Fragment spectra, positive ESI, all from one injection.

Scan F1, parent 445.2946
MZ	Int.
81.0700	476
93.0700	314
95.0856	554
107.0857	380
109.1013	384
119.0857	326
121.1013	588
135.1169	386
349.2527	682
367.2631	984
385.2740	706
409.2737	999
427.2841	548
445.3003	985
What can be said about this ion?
No annotation. RT 6.2 min.

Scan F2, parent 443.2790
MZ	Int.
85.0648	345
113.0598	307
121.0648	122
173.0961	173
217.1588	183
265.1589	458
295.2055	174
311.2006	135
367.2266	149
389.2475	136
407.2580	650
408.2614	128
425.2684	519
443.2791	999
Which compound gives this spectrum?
Fragment formulas: 425.2684 C27H37O4+, 407.2580 C27H35O3+. The ion is C27H39O5+. (p = 1.00). RT 5.5 min.

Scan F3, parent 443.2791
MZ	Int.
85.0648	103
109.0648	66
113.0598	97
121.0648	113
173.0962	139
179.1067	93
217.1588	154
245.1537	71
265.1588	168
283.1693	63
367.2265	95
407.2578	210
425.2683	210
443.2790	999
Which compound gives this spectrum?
Fragment formulas: 425.2683 C27H37O4+, 407.2578 C27H35O3+, 265.1588 C19H21O+, 217.1588 C15H21O+, 173.0962 C12H13O+, 121.0648 C8H9O+. The ion is C27H39O5+. (p = 1.00). RT 5.1 min.

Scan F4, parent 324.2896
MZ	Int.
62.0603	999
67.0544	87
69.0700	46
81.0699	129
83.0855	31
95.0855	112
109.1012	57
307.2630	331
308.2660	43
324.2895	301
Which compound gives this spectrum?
Fragment formulas: 307.2630 C20H35O2+, 95.0855 C7H11+, 81.0699 C6H9+, 62.0603 C2H8NO+. [M+H]+ of NAE 18:2, C20H37NO2. (p = 0.96). RT 6.6 min.

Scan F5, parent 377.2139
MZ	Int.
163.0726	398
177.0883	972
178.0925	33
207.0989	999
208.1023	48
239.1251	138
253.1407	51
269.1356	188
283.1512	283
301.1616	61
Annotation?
Peaks explained: 207.0989 C8H11N6O+, 177.0883 C7H9N6+, 163.0726 C6H7N6+. C14H28N6O6, [M+H]+, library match (level 2). SMILES COCN(CO)c1nc(N(COC)COC)nc(N(COC)COC)n1. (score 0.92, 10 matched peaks). RT 4.4 min.

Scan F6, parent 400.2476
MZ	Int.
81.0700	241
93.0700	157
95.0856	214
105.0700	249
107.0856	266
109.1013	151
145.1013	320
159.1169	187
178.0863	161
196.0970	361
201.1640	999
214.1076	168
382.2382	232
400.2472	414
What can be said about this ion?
Fragments: 201.1640 C15H21+, 196.0970 C10H14NO3+, 145.1013 C11H13+, 107.0856 C8H11+, 105.0700 C8H9+, 81.0700 C6H9+. Tentative: Altersetin (C24H33NO4, [M+H]+), CC=CC=CC1C=CC2CC(C)CCC2C1(C)C(O)=C1C(=O)C(C(C)O)N=C1O, or a close isomer. The spectrum does not separate it from CC=CC=CC1C=CC2CC(C)CCC2C1(C)C(=O)c1c(O)[nH]c(C(C)O)c1O. RT 5.6 min.

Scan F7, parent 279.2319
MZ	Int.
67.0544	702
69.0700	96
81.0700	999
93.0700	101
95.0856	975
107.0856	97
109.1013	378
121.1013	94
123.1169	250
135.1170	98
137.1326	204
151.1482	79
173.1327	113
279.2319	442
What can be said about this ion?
Main product ions: 109.1013 C8H13+, 95.0856 C7H11+, 81.0700 C6H9+, 67.0544 C5H7+. The ion is C18H31O2+. Class: Fatty Acyls. (p = 1.00). RT 6.6 min.

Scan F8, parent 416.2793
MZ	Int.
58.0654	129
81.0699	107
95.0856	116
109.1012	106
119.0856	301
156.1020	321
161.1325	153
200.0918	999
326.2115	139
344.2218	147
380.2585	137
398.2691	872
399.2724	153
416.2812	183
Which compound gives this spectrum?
Peaks explained: 398.2691 C25H36NO3+, 200.0918 C9H14NO4+, 156.1020 C8H14NO2+, 119.0856 C9H11+. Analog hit: a known compound | CCC(C)c1c(O)c(C(=O)C2C3C(C)CC(C)CC3C=CC2C2(C)OC2C)c(O)n1C | [M+H]+ | delta -14.0157 | -CH2. (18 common, 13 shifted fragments) That gives C25H37NO4 ([M+H]+). Likely change: one CH2 fewer (demethylated form or lower homolog). The scaffold is a hypothesis. RT 6.3 min.

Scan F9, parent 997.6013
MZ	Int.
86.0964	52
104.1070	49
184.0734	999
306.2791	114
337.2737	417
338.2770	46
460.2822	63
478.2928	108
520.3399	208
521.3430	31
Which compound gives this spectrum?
No confident match or formula. RT 6.2 min.

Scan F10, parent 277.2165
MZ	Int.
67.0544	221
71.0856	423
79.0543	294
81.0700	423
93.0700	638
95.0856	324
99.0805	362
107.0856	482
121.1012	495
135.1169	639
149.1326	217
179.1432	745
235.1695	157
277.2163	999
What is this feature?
Assigned ions: 179.1432 C12H19O+, 135.1169 C10H15+, 107.0856 C8H11+, 93.0700 C7H9+. The ion is C18H29O2+. Possibly formed in the source. (p = 1.00). RT 6.7 min.

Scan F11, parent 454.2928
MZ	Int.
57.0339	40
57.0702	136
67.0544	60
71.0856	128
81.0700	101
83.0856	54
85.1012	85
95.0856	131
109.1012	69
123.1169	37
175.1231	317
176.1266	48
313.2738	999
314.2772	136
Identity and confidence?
Fragments: 313.2738 C19H37O3+, 95.0856 C7H11+, 57.0702 C4H9+. Level 3: LPE 16:0 | C21H44NO7P | [M+H]+. Branching and the place of the chain on the backbone are not determined. RT 6.3 min.

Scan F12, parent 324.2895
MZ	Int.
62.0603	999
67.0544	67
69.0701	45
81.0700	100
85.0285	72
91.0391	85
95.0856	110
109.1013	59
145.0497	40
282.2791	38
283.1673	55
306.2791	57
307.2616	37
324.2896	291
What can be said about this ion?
Fragments: 95.0856 C7H11+, 62.0603 C2H8NO+. The ion is C20H38NO2+. Possibly formed in the source. (p = 1.00). RT 6.1 min.

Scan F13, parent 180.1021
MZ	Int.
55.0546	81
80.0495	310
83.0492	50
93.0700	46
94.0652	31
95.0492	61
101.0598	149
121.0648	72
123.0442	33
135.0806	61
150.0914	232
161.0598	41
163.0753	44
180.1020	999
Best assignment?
Peaks explained: 150.0914 C9H12NO+, 135.0806 C9H11O+, 121.0648 C8H9O+, 101.0598 C5H9O2+, 80.0495 C5H6N+, 55.0546 C4H7+. The ion is C10H14NO2+. (p = 0.99). RT 2.7 min.

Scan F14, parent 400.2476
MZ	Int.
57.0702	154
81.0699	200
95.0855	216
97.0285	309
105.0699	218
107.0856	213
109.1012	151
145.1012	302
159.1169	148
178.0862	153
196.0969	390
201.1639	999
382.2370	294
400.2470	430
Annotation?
Fragments: 201.1639 C15H21+, 196.0969 C10H14NO3+. C24H33NO4, [M+H]+: Altersetin or an isomer (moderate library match). C12CCC(C)CC1C=CC(C=CC=CC)C2(C)C(O)=C1C(=O)C(C(C)O)N=C1O Alternative with the same formula: CC=CC=CC1C=CC2CC(C)CCC2C1(C)C(=O)c1c(O)[nH]c(C(C)O)c1O. Class: Pyrrolines. RT 6.5 min.

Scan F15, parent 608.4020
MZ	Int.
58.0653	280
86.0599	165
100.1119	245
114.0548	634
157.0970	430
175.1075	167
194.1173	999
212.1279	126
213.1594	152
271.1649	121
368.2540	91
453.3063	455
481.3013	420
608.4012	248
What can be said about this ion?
Peaks explained: 194.1173 C11H16NO2+, 114.0548 C5H8NO2+. The ion is C31H54N5O7+. (p = 1.00). RT 5.7 min.

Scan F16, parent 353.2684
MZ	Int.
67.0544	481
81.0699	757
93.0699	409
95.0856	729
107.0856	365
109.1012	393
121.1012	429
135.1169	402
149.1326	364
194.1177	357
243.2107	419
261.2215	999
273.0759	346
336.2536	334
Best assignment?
Main product ions: 261.2215 C18H29O+, 95.0856 C7H11+, 81.0699 C6H9+, 67.0544 C5H7+. [M+H]+ of MG 18:3, C21H36O4. (p = 0.92). RT 5.4 min.

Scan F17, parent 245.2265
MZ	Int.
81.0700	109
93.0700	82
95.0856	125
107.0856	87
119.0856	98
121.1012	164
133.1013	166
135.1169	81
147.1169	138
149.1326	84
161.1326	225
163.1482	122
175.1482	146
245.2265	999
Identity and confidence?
Fragments: 175.1482 C13H19+, 161.1326 C12H17+, 133.1013 C10H13+. The ion is C18H29+. (p = 1.00). RT 6.0 min.

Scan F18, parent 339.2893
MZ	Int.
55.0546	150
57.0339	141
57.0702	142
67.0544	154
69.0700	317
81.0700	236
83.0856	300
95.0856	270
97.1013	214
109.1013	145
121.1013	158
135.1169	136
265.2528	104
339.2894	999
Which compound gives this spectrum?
Assigned ions: 83.0856 C6H11+, 69.0700 C5H9+. The ion is C21H39O3+. Class: Glycerolipids. (p = 1.00). RT 6.4 min.

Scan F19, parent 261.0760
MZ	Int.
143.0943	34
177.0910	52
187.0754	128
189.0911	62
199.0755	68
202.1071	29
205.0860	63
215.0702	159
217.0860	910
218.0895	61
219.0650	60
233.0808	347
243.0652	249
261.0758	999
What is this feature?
Fragments: 243.0652 C14H11O4+, 233.0808 C13H13O4+, 217.0860 C13H13O3+, 215.0702 C13H11O3+. The ion is C14H13O5+. (p = 1.00). RT 3.5 min.

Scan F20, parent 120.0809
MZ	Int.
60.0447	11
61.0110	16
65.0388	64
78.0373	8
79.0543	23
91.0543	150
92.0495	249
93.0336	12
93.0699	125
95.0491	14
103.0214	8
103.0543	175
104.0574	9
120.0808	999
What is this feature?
Peaks explained: 103.0543 C8H7+, 93.0699 C7H9+, 92.0495 C6H6N+, 91.0543 C7H7+, 79.0543 C6H7+, 65.0388 C5H5+. The ion is C8H10N+. (p = 1.00). RT 2.8 min.

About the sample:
Species: Alternaria
Mass spectrometer: Q Exactive
Study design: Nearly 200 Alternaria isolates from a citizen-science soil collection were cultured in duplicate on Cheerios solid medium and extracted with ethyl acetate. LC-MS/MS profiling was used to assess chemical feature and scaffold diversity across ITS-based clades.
Material: fungal culture extract
Time: 3 weeks
Method: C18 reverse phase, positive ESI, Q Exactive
Extract: ethyl acetate
Project: Chemical and Genetic Fungal Diversity
